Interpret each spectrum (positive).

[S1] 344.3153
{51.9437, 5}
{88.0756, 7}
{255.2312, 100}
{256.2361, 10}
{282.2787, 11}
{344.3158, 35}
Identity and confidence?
Ion formula C20H42NO3+; adduct and structure open. (p = 0.99). Retention time: 327 s.
Assigned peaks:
- m/z 344.3158 precursor
- m/z 282.2787 C18H36NO+ (loss of C2H6O2)
- m/z 255.2312 C16H31O2+ (loss of C4H11NO)
- m/z 88.0756 C4H10NO+

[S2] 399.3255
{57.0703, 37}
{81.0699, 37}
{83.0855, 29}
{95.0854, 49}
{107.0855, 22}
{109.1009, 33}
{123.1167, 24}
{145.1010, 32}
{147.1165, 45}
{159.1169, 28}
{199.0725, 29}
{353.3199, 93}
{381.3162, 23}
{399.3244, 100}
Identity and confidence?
Ion formula C27H43O2+; adduct and structure open. (p = 1.00). Retention time: 174 s.
Assigned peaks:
- m/z 399.3244 precursor
- m/z 381.3162 C27H41O+ (loss of H2O)
- m/z 353.3199 C26H41+ (loss of CH2O2)
- m/z 159.1169 C12H15+
- m/z 147.1165 C11H15+
- m/z 145.1010 C11H13+
- m/z 123.1167 C9H15+
- m/z 109.1009 C8H13+
- m/z 107.0855 C8H11+
- m/z 95.0854 C7H11+
- m/z 83.0855 C6H11+
- m/z 81.0699 C6H9+
- m/z 57.0703 C4H9+

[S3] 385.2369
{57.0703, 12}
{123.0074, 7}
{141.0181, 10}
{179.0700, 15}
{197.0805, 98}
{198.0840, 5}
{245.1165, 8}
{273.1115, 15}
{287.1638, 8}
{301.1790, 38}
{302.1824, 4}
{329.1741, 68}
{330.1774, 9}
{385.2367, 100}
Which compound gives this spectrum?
Ion formula C24H33O4+; adduct and structure open. (p = 0.95). Retention time: 168 s.
Assigned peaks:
- m/z 385.2367 precursor
- m/z 329.1741 C20H25O4+ (loss of C4H8)
- m/z 301.1790 C19H25O3+ (loss of C5H8O)
- m/z 287.1638 C18H23O3+ (loss of C6H10O)
- m/z 273.1115 C16H17O4+
- m/z 245.1165 C15H17O3+
- m/z 197.0805 C10H13O4+
- m/z 179.0700 C10H11O3+
- m/z 141.0181 C6H5O4+
- m/z 57.0703 C4H9+

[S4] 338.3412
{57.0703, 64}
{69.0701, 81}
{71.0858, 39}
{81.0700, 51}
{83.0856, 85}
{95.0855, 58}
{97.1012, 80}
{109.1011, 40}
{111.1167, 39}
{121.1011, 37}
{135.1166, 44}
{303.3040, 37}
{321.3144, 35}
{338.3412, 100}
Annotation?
FA 22:1 amide, C22H43NO, [M+H]+ (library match). Class: fatty acid amide. Retention time: 167 s.
Assigned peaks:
- m/z 338.3412 precursor
- m/z 321.3144 C22H41O+ (loss of NH3)
- m/z 303.3040 C22H39+ (loss of H2O + NH3)
- m/z 135.1166 C10H15+
- m/z 121.1011 C9H13+
- m/z 111.1167 C8H15+
- m/z 109.1011 C8H13+
- m/z 97.1012 C7H13+
- m/z 95.0855 C7H11+
- m/z 83.0856 C6H11+
- m/z 81.0700 C6H9+
- m/z 71.0858 C5H11+
- m/z 69.0701 C5H9+
- m/z 57.0703 C4H9+

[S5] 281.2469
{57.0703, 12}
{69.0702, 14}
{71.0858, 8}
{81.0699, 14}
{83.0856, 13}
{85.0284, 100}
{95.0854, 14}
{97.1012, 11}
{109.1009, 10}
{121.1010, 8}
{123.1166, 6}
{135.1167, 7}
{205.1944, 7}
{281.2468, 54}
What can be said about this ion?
Likely formula C18H32O2 ([M+H]+, ion C18H33O2+). (p = 0.71). Retention time: 166 s.
Assigned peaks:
- m/z 281.2468 precursor
- m/z 205.1944 C15H25+ (loss of C3H8O2)
- m/z 135.1167 C10H15+
- m/z 123.1166 C9H15+
- m/z 121.1010 C9H13+
- m/z 109.1009 C8H13+
- m/z 97.1012 C7H13+
- m/z 95.0854 C7H11+
- m/z 85.0284 C4H5O2+
- m/z 83.0856 C6H11+
- m/z 81.0699 C6H9+
- m/z 71.0858 C5H11+
- m/z 69.0702 C5H9+
- m/z 57.0703 C4H9+
Structure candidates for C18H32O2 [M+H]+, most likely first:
- CCCCCCCCCCCCC1CC(=O)C=C(C)O1 (in silico): 13%
- 5,5-dihexylcyclohexane-1,3-dione, CCCCCCC1(CCCCCC)CC(=O)CC(=O)C1: 7%
- not listed: 80%

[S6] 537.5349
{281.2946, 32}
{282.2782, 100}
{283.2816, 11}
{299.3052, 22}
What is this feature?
Likely formula C34H68N2O2 ([M+H]+, ion C34H69N2O2+). Class: Fatty Acyls. (p = 0.97). Retention time: 180 s.
Assigned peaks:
- m/z 299.3052 C18H39N2O+
- m/z 282.2782 C18H36NO+
- m/z 281.2946 C18H37N2+
Structure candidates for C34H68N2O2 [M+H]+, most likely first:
- N-[2-(hexadecanoylamino)ethyl]hexadecanamide, CCCCCCCCCCCCCCCC(=O)NCCNC(=O)CCCCCCCCCCCCCCC: 56%
- 2-hexyl-N-[2-(2-hexyldecanoylamino)ethyl]decanamide, CCCCCCCCC(CCCCCC)C(=O)NCCNC(=O)C(CCCCCC)CCCCCCCC: 4%
- not listed: 40%

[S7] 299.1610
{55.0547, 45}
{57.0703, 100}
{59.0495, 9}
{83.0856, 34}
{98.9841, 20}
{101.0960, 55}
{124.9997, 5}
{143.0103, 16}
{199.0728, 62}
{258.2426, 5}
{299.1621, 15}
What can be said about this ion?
Neutral formula C12H27O6P ([M+H]+); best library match Bis(2-butoxyethyl) hydrogen phosphate, SMILES O=P(O)(OCCOCCCC)OCCOCCCC. A positional isomer or stereoisomer could give the same spectrum. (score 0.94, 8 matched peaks). Retention time: 154 s.
Assigned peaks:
- m/z 299.1621 precursor
- m/z 199.0728 C6H16O5P+ (piece *OP(=O)(O)OCCOCCCC)
- m/z 143.0103 C2H8O5P+
- m/z 101.0960 C6H13O+ (piece *CCOCCCC)
- m/z 98.9841 H4O4P+
- m/z 83.0856 C6H11+
- m/z 59.0495 C3H7O+
- m/z 57.0703 C4H9+ (piece *CCCC)
- m/z 55.0547 C4H7+

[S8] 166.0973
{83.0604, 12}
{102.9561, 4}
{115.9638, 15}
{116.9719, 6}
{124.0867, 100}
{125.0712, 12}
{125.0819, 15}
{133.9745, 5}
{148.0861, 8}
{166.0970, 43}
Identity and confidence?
Likely formula C8H11N3O ([M+H]+, ion C8H12N3O+). Class: Organonitrogen compounds. (p = 0.95). Retention time: 322 s.
Assigned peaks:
- m/z 166.0970 precursor
- m/z 148.0861 C8H10N3+ (loss of H2O)
- m/z 125.0712 C6H9N2O+ (loss of C2H3N)
- m/z 124.0867 C6H10N3+ (loss of C2H2O)
- m/z 83.0604 C4H7N2+ (loss of C4H5NO)
Structure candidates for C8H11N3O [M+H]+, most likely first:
- N-(4,6-dimethylpyrimidin-2-yl)acetamide, CC(=O)Nc1nc(C)cc(C)n1: 5%
- N-(2,5-dimethylpyrimidin-4-yl)acetamide, CC(=O)Nc1nc(C)ncc1C (in silico): 5%
- not listed: 90%

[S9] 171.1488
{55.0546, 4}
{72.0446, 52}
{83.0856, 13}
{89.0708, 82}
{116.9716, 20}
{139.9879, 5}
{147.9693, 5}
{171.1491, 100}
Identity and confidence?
Likely formula C9H18N2O ([M+H]+, ion C9H19N2O+). (p = 0.98). Retention time: 259 s.
Assigned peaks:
- m/z 171.1491 precursor
- m/z 89.0708 C3H9N2O+ (loss of C6H10)
- m/z 83.0856 C6H11+ (loss of C3H8N2O)
- m/z 72.0446 C3H6NO+ (loss of C6H13N)
- m/z 55.0546 C4H7+
Structure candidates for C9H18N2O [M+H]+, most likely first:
- 3-Cyclohexyl-1,1-dimethylurea, CN(C)C(=O)NC1CCCCC1: 46%
- not listed: 54%

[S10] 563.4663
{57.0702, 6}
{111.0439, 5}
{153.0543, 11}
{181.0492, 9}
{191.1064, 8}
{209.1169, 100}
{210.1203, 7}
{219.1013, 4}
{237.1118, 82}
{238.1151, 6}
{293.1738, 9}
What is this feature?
Ion formula C35H63O5+; adduct and structure open. (p = 0.98). Retention time: 233 s.
Assigned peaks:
- m/z 293.1738 C17H25O4+
- m/z 237.1118 C13H17O4+
- m/z 219.1013 C13H15O3+
- m/z 209.1169 C12H17O3+
- m/z 191.1064 C12H15O2+
- m/z 181.0492 C9H9O4+
- m/z 153.0543 C8H9O3+
- m/z 111.0439 C6H7O2+
- m/z 57.0702 C4H9+

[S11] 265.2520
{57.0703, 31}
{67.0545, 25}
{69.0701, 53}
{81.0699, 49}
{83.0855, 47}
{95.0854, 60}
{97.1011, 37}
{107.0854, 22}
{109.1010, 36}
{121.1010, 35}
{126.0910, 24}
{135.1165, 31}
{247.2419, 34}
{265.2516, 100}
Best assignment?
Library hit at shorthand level: FA 18:1 | C18H34O2 | [M+H-H2O]+. The chain is known only by its carbons and double bonds. (fatty acid). Retention time: 157 s.
Assigned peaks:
- m/z 265.2516 precursor
- m/z 247.2419 C18H31+ (loss of H2O)
- m/z 135.1165 C10H15+
- m/z 121.1010 C9H13+
- m/z 109.1010 C8H13+
- m/z 107.0854 C8H11+
- m/z 97.1011 C7H13+
- m/z 95.0854 C7H11+
- m/z 83.0855 C6H11+
- m/z 81.0699 C6H9+
- m/z 69.0701 C5H9+
- m/z 67.0545 C5H7+
- m/z 57.0703 C4H9+

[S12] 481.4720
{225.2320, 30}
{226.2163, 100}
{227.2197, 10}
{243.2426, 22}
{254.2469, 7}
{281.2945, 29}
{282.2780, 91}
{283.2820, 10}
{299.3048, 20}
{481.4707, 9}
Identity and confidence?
Likely formula C30H60N2O2 ([M+H]+, ion C30H61N2O2+). (p = 0.97). Retention time: 220 s.
Assigned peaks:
- m/z 481.4707 precursor
- m/z 299.3048 C18H39N2O+
- m/z 282.2780 C18H36NO+
- m/z 281.2945 C18H37N2+
- m/z 254.2469 C16H32NO+
- m/z 243.2426 C14H31N2O+
- m/z 226.2163 C14H28NO+
- m/z 225.2320 C14H29N2+
Structure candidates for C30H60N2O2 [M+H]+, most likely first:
- CCCCCCCCCCCCCCCC(=O)NCCNC(=O)CCCCCCCCCCC (in silico): 18%
- not listed: 82%

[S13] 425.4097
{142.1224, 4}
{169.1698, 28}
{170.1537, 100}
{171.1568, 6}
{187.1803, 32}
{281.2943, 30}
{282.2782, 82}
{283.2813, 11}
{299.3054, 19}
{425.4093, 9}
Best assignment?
Likely formula C26H52N2O2 ([M+H]+, ion C26H53N2O2+). (p = 0.99). Retention time: 184 s.
Assigned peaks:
- m/z 425.4093 precursor
- m/z 299.3054 C18H39N2O+
- m/z 282.2782 C18H36NO+
- m/z 281.2943 C18H37N2+
- m/z 187.1803 C10H23N2O+
- m/z 170.1537 C10H20NO+
- m/z 169.1698 C10H21N2+
- m/z 142.1224 C8H16NO+
Structure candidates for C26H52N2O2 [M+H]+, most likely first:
- CCCCCCCCCCCCCCCC(=O)NCCNC(=O)CCCCCCC (in silico): 20%
- not listed: 80%

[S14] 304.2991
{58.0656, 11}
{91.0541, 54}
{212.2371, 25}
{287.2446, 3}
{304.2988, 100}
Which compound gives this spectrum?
[M]+ of C21H38N: Benzododecinium, CCCCCCCCCCCC[N+](C)(C)Cc1ccccc1, or an isomer much like it. Class: Benzene and substituted derivatives. (p = 0.95). Retention time: 197 s.
Assigned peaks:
- m/z 304.2988 precursor
- m/z 212.2371 C14H30N+ (loss of C7H8)
- m/z 91.0541 C7H7+
- m/z 58.0656 C3H8N+
Structure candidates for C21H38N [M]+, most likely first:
- Benzododecinium, CCCCCCCCCCCC[N+](C)(C)Cc1ccccc1: 48%
- not listed: 52%

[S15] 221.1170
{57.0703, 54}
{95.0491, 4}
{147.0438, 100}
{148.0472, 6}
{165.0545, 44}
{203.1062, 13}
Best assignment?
Ion formula C13H17O3+; adduct and structure open. Class: Cinnamic acids and derivatives. (p = 1.00). Retention time: 149 s.
Assigned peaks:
- m/z 203.1062 C13H15O2+ (loss of H2O)
- m/z 165.0545 C9H9O3+ (loss of C4H8)
- m/z 147.0438 C9H7O2+ (loss of C4H10O)
- m/z 95.0491 C6H7O+
- m/z 57.0703 C4H9+

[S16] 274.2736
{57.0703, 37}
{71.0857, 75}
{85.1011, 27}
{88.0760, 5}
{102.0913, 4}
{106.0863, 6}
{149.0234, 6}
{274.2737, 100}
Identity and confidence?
Ion formula C16H36NO2+; adduct and structure open. (p = 1.00). Retention time: 181 s.
Assigned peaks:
- m/z 274.2737 precursor
- m/z 106.0863 C4H12NO2+
- m/z 102.0913 C5H12NO+
- m/z 88.0760 C4H10NO+
- m/z 85.1011 C6H13+
- m/z 71.0857 C5H11+
- m/z 57.0703 C4H9+

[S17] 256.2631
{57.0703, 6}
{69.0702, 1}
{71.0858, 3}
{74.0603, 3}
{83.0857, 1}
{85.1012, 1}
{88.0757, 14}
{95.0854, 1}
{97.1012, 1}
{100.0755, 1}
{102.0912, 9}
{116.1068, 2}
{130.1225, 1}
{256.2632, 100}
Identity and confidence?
Level 2: Palmitamide | C16H33NO | [M+H]+ | CCCCCCCCCCCCCCCC(N)=O The spectrum does not place double bonds or branches. Class: Fatty Acyls. Retention time: 166 s.
Assigned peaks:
- m/z 256.2632 precursor
- m/z 130.1225 C7H16NO+
- m/z 116.1068 C6H14NO+
- m/z 102.0912 C5H12NO+
- m/z 100.0755 C5H10NO+
- m/z 97.1012 C7H13+
- m/z 95.0854 C7H11+
- m/z 88.0757 C4H10NO+
- m/z 85.1012 C6H13+
- m/z 83.0857 C6H11+
- m/z 74.0603 C3H8NO+
- m/z 71.0858 C5H11+
- m/z 69.0702 C5H9+
- m/z 57.0703 C4H9+

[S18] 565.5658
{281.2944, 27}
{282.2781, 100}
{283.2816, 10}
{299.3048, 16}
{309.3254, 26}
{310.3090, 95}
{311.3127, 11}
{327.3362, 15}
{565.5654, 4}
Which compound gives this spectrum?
Likely formula C36H72N2O2 ([M+H]+, ion C36H73N2O2+). Class: Fatty Acyls. (p = 0.99). Retention time: 226 s.
Assigned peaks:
- m/z 565.5654 precursor
- m/z 327.3362 C20H43N2O+
- m/z 310.3090 C20H40NO+
- m/z 309.3254 C20H41N2+
- m/z 299.3048 C18H39N2O+
- m/z 282.2781 C18H36NO+
- m/z 281.2944 C18H37N2+
Structure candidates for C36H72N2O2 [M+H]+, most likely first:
- N-[2-(hexadecanoylamino)ethyl]octadecanamide, CCCCCCCCCCCCCCCCCC(=O)NCCNC(=O)CCCCCCCCCCCCCCC: 56%
- not listed: 44%

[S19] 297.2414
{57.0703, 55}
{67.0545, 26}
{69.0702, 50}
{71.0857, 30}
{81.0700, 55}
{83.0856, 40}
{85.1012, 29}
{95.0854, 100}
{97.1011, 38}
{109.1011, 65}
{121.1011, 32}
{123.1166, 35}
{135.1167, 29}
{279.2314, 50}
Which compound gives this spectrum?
Ion formula C18H33O3+; adduct and structure open. (p = 1.00). Retention time: 161 s.
Assigned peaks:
- m/z 279.2314 C18H31O2+ (loss of H2O)
- m/z 135.1167 C10H15+
- m/z 123.1166 C9H15+
- m/z 121.1011 C9H13+
- m/z 109.1011 C8H13+
- m/z 97.1011 C7H13+
- m/z 95.0854 C7H11+
- m/z 85.1012 C6H13+
- m/z 83.0856 C6H11+
- m/z 81.0700 C6H9+
- m/z 71.0857 C5H11+
- m/z 69.0702 C5H9+
- m/z 67.0545 C5H7+
- m/z 57.0703 C4H9+

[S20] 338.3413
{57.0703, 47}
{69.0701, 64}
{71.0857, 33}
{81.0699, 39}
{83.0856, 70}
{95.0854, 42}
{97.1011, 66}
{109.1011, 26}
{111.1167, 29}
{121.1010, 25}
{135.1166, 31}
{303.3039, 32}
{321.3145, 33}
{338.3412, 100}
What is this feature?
Lipid FA 22:1 amide (C22H43NO, [M+H]+), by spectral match. (fatty acid amide). Retention time: 188 s.
Assigned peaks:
- m/z 338.3412 precursor
- m/z 321.3145 C22H41O+ (loss of NH3)
- m/z 303.3039 C22H39+ (loss of H2O + NH3)
- m/z 135.1166 C10H15+
- m/z 121.1010 C9H13+
- m/z 111.1167 C8H15+
- m/z 109.1011 C8H13+
- m/z 97.1011 C7H13+
- m/z 95.0854 C7H11+
- m/z 83.0856 C6H11+
- m/z 81.0699 C6H9+
- m/z 71.0857 C5H11+
- m/z 69.0701 C5H9+
- m/z 57.0703 C4H9+

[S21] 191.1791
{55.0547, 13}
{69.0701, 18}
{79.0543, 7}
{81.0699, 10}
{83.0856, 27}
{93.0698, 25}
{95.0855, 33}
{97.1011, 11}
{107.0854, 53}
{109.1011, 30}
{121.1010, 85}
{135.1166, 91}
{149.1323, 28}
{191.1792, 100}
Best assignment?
Ion formula C14H23+; adduct and structure open. (p = 1.00). Retention time: 148 s.
Assigned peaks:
- m/z 191.1792 precursor
- m/z 149.1323 C11H17+ (loss of C3H6)
- m/z 135.1166 C10H15+ (loss of C4H8)
- m/z 121.1010 C9H13+ (loss of C5H10)
- m/z 109.1011 C8H13+ (loss of C6H10)
- m/z 107.0854 C8H11+ (loss of C6H12)
- m/z 97.1011 C7H13+ (loss of C7H10)
- m/z 95.0855 C7H11+ (loss of C7H12)
- m/z 93.0698 C7H9+ (loss of C7H14)
- m/z 83.0856 C6H11+
- m/z 81.0699 C6H9+
- m/z 79.0543 C6H7+
- m/z 69.0701 C5H9+
- m/z 55.0547 C4H7+

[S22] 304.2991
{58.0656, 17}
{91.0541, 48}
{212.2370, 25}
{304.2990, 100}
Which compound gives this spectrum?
[M]+ of C21H38N: Benzododecinium, CCCCCCCCCCCC[N+](C)(C)Cc1ccccc1, or an isomer much like it. Class: Benzene and substituted derivatives. (p = 0.94). Retention time: 161 s.
Assigned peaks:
- m/z 304.2990 precursor
- m/z 212.2370 C14H30N+ (loss of C7H8)
- m/z 91.0541 C7H7+
- m/z 58.0656 C3H8N+
Structure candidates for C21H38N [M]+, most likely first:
- Benzododecinium, CCCCCCCCCCCC[N+](C)(C)Cc1ccccc1: 48%
- not listed: 52%

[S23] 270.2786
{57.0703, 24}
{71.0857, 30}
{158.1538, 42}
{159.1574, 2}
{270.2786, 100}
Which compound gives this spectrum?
Likely formula C17H35NO ([M+H]+, ion C17H36NO+). (p = 0.97). Retention time: 167 s.
Assigned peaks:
- m/z 270.2786 precursor
- m/z 158.1538 C9H20NO+
- m/z 71.0857 C5H11+
- m/z 57.0703 C4H9+
Structure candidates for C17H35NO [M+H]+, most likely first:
- N,N-bis(2-ethylhexyl)formamide, CCCCC(CC)CN(C=O)CC(CC)CCCC: 15%
- N,N-dioctylformamide, CCCCCCCCN(C=O)CCCCCCCC: 6%
- N-octylnonanamide, CCCCCCCCNC(=O)CCCCCCCC: 4%
- not listed: 75%

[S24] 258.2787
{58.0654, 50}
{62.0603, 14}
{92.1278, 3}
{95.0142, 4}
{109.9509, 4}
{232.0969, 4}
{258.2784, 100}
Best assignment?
Ion formula C16H36NO+; adduct and structure open. (p = 0.99). Retention time: 294 s.
Assigned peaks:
- m/z 258.2784 precursor
- m/z 62.0603 C2H8NO+
- m/z 58.0654 C3H8N+

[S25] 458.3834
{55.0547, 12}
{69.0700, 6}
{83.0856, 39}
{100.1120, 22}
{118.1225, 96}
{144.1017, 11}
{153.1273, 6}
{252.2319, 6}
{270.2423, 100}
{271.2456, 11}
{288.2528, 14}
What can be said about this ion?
Ion formula C26H52NO5+; adduct and structure open. Class: Fatty Acyls. (p = 1.00). Retention time: 162 s.
Assigned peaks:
- m/z 288.2528 C16H34NO3+
- m/z 270.2423 C16H32NO2+
- m/z 252.2319 C16H30NO+
- m/z 153.1273 C10H17O+
- m/z 144.1017 C7H14NO2+
- m/z 118.1225 C6H16NO+
- m/z 100.1120 C6H14N+
- m/z 83.0856 C6H11+
- m/z 69.0700 C5H9+
- m/z 55.0547 C4H7+

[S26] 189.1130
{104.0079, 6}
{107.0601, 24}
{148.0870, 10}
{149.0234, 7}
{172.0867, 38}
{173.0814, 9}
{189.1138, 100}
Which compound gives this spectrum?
Ion formula C10H13N4+; adduct and structure open. (p = 1.00). Retention time: 324 s.
Assigned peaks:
- m/z 189.1138 precursor
- m/z 173.0814 C9H9N4+ (loss of CH4)
- m/z 172.0867 C10H10N3+ (loss of NH3)
- m/z 148.0870 C8H10N3+ (loss of C2H3N)
- m/z 107.0601 C6H7N2+ (loss of C4H6N2)

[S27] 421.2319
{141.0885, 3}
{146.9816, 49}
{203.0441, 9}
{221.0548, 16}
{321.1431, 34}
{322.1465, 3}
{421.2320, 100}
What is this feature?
Likely formula C18H39O7P ([M+Na]+, ion C18H39NaO7P+). Class: Organic phosphoric acids and derivatives. (p = 1.00). Retention time: 155 s.
Assigned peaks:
- m/z 421.2320 precursor
- m/z 321.1431 C12H27NaO6P+
- m/z 221.0548 C6H15NaO5P+
- m/z 203.0441 C6H13NaO4P+
- m/z 146.9816 C2H5NaO4P+
- m/z 141.0885 C6H14NaO2+

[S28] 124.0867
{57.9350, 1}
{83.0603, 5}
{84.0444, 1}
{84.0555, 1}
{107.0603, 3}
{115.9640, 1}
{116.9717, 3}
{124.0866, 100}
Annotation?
Ion formula C6H10N3+; adduct and structure open. Class: Diazines. (p = 1.00). Retention time: 308 s.
Assigned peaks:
- m/z 124.0866 precursor
- m/z 107.0603 C6H7N2+ (loss of NH3)
- m/z 84.0555 C3H6N3+ (loss of C3H4)
- m/z 83.0603 C4H7N2+ (loss of C2H3N)

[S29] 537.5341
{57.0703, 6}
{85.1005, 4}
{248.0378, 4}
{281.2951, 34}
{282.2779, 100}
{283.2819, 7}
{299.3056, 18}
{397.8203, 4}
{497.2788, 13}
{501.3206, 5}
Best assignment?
Likely formula C34H68N2O2 ([M+H]+, ion C34H69N2O2+). Class: Fatty Acyls. (p = 0.97). Retention time: 275 s.
Assigned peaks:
- m/z 299.3056 C18H39N2O+
- m/z 282.2779 C18H36NO+
- m/z 281.2951 C18H37N2+
- m/z 85.1005 C6H13+
- m/z 57.0703 C4H9+
Structure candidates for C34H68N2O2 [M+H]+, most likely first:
- N-[2-(hexadecanoylamino)ethyl]hexadecanamide, CCCCCCCCCCCCCCCC(=O)NCCNC(=O)CCCCCCCCCCCCCCC: 56%
- not listed: 44%

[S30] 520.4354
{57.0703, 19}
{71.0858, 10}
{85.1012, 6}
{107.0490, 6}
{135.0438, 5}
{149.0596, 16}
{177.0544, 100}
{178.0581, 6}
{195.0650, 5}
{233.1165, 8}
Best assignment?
Likely formula C32H54O4 ([M+NH4]+, ion C32H58NO4+). (p = 0.95). Retention time: 217 s.
Assigned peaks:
- m/z 233.1165 C14H17O3+
- m/z 195.0650 C10H11O4+
- m/z 177.0544 C10H9O3+
- m/z 149.0596 C9H9O2+
- m/z 135.0438 C8H7O2+
- m/z 107.0490 C7H7O+
- m/z 85.1012 C6H13+
- m/z 71.0858 C5H11+
- m/z 57.0703 C4H9+

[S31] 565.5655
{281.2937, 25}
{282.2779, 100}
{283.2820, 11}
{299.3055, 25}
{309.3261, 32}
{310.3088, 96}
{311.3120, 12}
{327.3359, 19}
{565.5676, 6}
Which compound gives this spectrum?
Likely formula C36H72N2O2 ([M+H]+, ion C36H73N2O2+). Class: Fatty Acyls. (p = 0.99). Retention time: 258 s.
Assigned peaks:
- m/z 565.5676 precursor
- m/z 327.3359 C20H43N2O+
- m/z 309.3261 C20H41N2+
- m/z 299.3055 C18H39N2O+
- m/z 282.2779 C18H36NO+
- m/z 281.2937 C18H37N2+
Structure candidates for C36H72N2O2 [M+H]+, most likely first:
- N-[2-(hexadecanoylamino)ethyl]octadecanamide, CCCCCCCCCCCCCCCCCC(=O)NCCNC(=O)CCCCCCCCCCCCCCC: 56%
- not listed: 44%

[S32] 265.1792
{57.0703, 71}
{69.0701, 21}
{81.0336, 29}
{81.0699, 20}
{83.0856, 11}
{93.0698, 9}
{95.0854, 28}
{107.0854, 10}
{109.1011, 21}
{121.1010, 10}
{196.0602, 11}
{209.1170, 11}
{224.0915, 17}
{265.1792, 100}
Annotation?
Ion formula C16H25O3+; adduct and structure open. (p = 1.00). Retention time: 147 s.
Assigned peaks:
- m/z 265.1792 precursor
- m/z 209.1170 C12H17O3+ (loss of C4H8)
- m/z 121.1010 C9H13+
- m/z 109.1011 C8H13+
- m/z 107.0854 C8H11+
- m/z 95.0854 C7H11+
- m/z 93.0698 C7H9+
- m/z 83.0856 C6H11+
- m/z 81.0699 C6H9+
- m/z 81.0336 C5H5O+
- m/z 69.0701 C5H9+
- m/z 57.0703 C4H9+

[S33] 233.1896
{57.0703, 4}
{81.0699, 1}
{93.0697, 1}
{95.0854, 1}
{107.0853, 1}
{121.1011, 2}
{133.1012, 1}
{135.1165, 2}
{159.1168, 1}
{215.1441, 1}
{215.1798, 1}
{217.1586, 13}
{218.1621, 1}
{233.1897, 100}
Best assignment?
Ion formula C16H25O+; adduct and structure open. (p = 0.99). Retention time: 148 s.
Assigned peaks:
- m/z 233.1897 precursor
- m/z 217.1586 C15H21O+ (loss of CH4)
- m/z 215.1798 C16H23+ (loss of H2O)
- m/z 159.1168 C12H15+ (loss of C4H10O)
- m/z 135.1165 C10H15+ (loss of C6H10O)
- m/z 133.1012 C10H13+
- m/z 121.1011 C9H13+
- m/z 107.0853 C8H11+
- m/z 95.0854 C7H11+
- m/z 93.0697 C7H9+
- m/z 81.0699 C6H9+
- m/z 57.0703 C4H9+

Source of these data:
Mass spectrometer: Q Exactive
Study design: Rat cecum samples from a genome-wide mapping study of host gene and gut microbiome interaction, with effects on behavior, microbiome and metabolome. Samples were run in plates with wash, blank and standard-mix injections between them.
Run type: blank
Method: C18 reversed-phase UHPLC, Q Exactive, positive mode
Title: SEED - Rat Cecum
Tags: SEED, CMI, rat, cecum
